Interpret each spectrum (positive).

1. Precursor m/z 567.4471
strong (>30%): 567.4471 [C30H63O9+ precursor] 133.0865 89.0596 [C4H9O2+] 177.1114 [C8H17O4+] 309.2793 [C20H37O2+] 285.2782 [C18H37O2+]
medium (5-30%): 371.2245 221.1389 [C10H21O5+] 85.1011 [C6H13+] 327.2029 310.2876 329.3047 [C20H41O3+] 113.1316 [C8H17+] 197.2254 [C14H29+] 117.0907 [C6H13O2+] 99.1171 [C7H15+] 183.2140 283.1759 [C12H27O7+] 127.1479 [C9H19+] 134.0894 286.2845 241.2517 [C16H33O+] 372.2348 83.0861 [C6H11+] 227.2381 103.0748 [C5H11O2+] 523.4147 239.1471 125.1321 [C9H17+] 315.2985 265.1591 95.0883 141.1624 330.3088 144.0747 284.1807
-> Likely formula C30H62O9 ([M+H]+, ion C30H63O9+). Estimated probability 0.94. RT = 7.1 min.
Chance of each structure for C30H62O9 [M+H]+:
CCCCCCCCCCCCCCOCCOCCOCCOCCOCCOCCOCCOCCO 0.49
not listed 0.51

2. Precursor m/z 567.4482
strong (>30%): 133.0856 89.0603 [C4H9O2+] 567.4478 [C30H63O9+ precursor] 309.2785 [C20H37O2+] 177.1135
medium (5-30%): 371.2277 [C16H35O9+] 285.2787 [C18H37O2+] 329.3056 [C20H41O3+] 310.2830 221.1382 [C10H21O5+] 283.1744 [C12H27O7+] 485.3886 97.1007 [C7H13+] 85.1027 323.2082 175.0953 [C8H15O4+] 87.0423 327.1991 166.0928 309.1926 563.8741 134.0948 107.0698 [C4H11O3+] 239.1478 [C10H23O6+] 564.3726 99.1163 [C7H15+] 127.1512 271.2645 330.2386 113.1316 [C8H17+] 141.1646 283.2628 [C18H35O2+] 265.2530 [C18H33O+] 479.4013 117.0894 361.1841
-> Likely formula C30H62O9 ([M+H]+, ion C30H63O9+). Estimated probability 0.91. RT = 7.1 min.
Chance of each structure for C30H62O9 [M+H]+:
CCCCCCCCCCCCCCOCCOCCOCCOCCOCCOCCOCCOCCO 0.49
not listed 0.51

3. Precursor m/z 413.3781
strong (>30%): 413.3763 [C29H49O+ precursor] 395.3660 [C29H47+ (loss of H2O)]
medium (5-30%): 159.1174 [C12H15+] 396.3741 [C29H48+•] 109.1006 [C8H13+] 161.1333 173.1353 133.1014 201.1659 147.1143 213.1606 177.1246 143.0845 [C11H11+] 227.1790 [C17H23+] 396.3349 145.1009 [C11H13+] 199.1463 247.2423 [C18H31+] 165.1297 111.1206 187.1470 [C14H19+] 235.2426 [C17H31+] 309.2675 245.1886 [C17H25O+]
weak (<5%): 105.0697 [C8H9+] 131.0956 261.2550 175.1486 [C13H19+] 191.1813 205.1571 81.0702 [C6H9+] 123.1011 284.2437 161.0947 95.0870 265.2265
-> Composition C29H49O+; not identified further. Estimated probability 0.99. RT = 7.7 min.
Chance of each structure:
CC(C)CCCC(C)C1CCC2C3=CC=C4CCC(O)CCC4(C)C(CCC21C)C3 as [M+H]+ 0.10
Ikshusterol, CCC(CCC(C)C1CCC2C3C(O)C=C4CC(O)CCC4(C)C3CCC12C)C(C)C as [M+H-H2O]+ 0.04
not listed 0.86

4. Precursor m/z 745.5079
strong (>30%): 745.5071 [C38H74NaO12+ precursor]
weak (<5%): 309.2794 [C20H37O2+] 463.2524 743.4631 310.2845 89.0601 [C4H9O2+]
-> Likely formula C38H74O12 ([M+Na]+, ion C38H74NaO12+). Class: Fatty Acyls. Estimated probability 0.96. RT = 7.4 min.
Chance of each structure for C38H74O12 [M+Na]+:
CCCCCCCCC=CCCCCCCCC(=O)OCCOCCOCCOCCOCCOCCOCCOCCOCCOCCO (in silico) 0.21
not listed 0.79

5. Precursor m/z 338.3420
strong (>30%): 338.3427 [C22H44NO+ precursor]
medium (5-30%): 321.3153 [C22H41O+ (loss of NH3)] 83.0849 [C6H11+] 303.3055 [C22H39+ (loss of H2O + NH3)] 97.1002 [C7H13+] 121.1016 [C9H13+]
weak (<5%): 149.1309 135.1180 125.0976 81.0703 [C6H9+] 95.0846 [C7H11+] 111.1181 240.2287 128.1076 [C7H14NO+] 109.1031 170.1556 184.1699 [C11H22NO+] 153.1240 137.1326 [C10H17+] 123.1163 [C9H15+] 85.1010 [C6H13+] 269.2711 142.1250 207.2119 322.3108 [C21H40NO+ (loss of CH4)] 322.3280 111.0805 [C7H11O+] 114.0907 [C6H12NO+] 195.1811 156.1373 [C9H18NO+] 323.3262 221.2231 282.2817 198.1864 143.1262 150.1362
-> Likely formula C22H43NO ([M+H]+, ion C22H44NO+). Class: Fatty Acyls. Estimated probability 0.96. RT = 8.2 min

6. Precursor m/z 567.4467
strong (>30%): 567.4471 [C30H63O9+ precursor] 133.0859 89.0602 [C4H9O2+] 177.1140 309.2787 [C20H37O2+] 371.2254 [C16H35O9+]
medium (5-30%): 285.2751 221.1382 [C10H21O5+] 85.1021 329.3051 [C20H41O3+] 283.1771 113.1334 310.2838 327.2001 [C14H31O8+] 241.2512 [C16H33O+] 117.0903 [C6H13O2+] 99.1180 265.1685 197.2251 [C14H29+] 479.3961 286.2831 87.0452 127.1476 [C9H19+] 131.0701 [C6H11O3+] 111.1171 [C8H15+] 330.3083 183.2136 97.1009 [C7H13+] 309.1897 [C14H29O7+] 175.0986
weak (<5%): 227.2342 372.2279 125.1311 161.1169 [C8H17O3+] 178.1128 493.2620
-> Likely formula C30H62O9 ([M+H]+, ion C30H63O9+). Estimated probability 0.95. RT = 7.1 min.
Chance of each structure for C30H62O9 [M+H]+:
CCCCCCCCCCCCCCOCCOCCOCCOCCOCCOCCOCCOCCO 0.49
not listed 0.51
